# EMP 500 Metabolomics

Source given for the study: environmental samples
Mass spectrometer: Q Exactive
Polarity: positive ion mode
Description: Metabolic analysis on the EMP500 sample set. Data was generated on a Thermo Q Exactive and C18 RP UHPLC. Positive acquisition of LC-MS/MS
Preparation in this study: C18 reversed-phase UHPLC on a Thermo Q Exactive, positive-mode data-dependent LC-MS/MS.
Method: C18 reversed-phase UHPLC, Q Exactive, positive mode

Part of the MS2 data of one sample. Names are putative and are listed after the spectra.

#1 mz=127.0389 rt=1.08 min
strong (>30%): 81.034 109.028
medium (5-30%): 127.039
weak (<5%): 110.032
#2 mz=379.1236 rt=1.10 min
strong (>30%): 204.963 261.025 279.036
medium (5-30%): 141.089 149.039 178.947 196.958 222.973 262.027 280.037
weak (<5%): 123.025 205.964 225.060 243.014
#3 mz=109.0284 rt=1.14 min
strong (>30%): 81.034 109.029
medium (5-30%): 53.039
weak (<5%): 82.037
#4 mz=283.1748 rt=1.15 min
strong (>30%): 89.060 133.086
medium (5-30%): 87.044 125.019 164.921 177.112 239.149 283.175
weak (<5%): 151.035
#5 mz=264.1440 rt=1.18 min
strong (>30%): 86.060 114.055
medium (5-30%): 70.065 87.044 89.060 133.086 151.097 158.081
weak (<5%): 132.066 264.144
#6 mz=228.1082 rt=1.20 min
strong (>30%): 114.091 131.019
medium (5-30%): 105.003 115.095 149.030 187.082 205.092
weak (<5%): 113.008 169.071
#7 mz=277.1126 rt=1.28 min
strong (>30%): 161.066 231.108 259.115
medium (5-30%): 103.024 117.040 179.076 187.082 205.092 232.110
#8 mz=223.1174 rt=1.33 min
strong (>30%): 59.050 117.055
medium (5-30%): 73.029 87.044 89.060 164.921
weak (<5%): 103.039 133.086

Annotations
1 (127.0389): Ion formula C6H7O3+; adduct and structure open. (p = 1.00)
2 (379.1236): No annotation.
3 (109.0284): Peaks explained: 81.034 C5H5O+, 53.039 C4H5+. Ion formula C6H5O2+; adduct and structure open. (p = 1.00) Possibly an in-source product of 1.
4 (283.1748): C12H26O7, seen as [M+H]+. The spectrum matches Hexaethylene glycol, OCCOCCOCCOCCOCCOCCO (MSI level 2). Belongs to Organic oxygen compounds / Organooxygen compounds.
5 (264.1440): Ion C11H22NO6+, likely [M+H]+ of C11H21NO6; structure open. Likely class: Carboxylic acids and derivatives.
6 (228.1082): No annotation.
7 (277.1126): No annotation.
8 (223.1174): Ion C9H19O6+, likely [M+H]+ of C9H18O6; structure open. (p = 0.97).
Ranked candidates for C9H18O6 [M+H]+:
methyl 2-[2-[2-(2-hydroxyethoxy)ethoxy]ethoxy]acetate, COC(=O)COCCOCCOCCO: 0.09
2-[2-(2-hydroxyethoxy)ethoxy]ethyl 2-methoxyacetate, COCC(=O)OCCOCCOCCO: 0.04
something else: 0.87
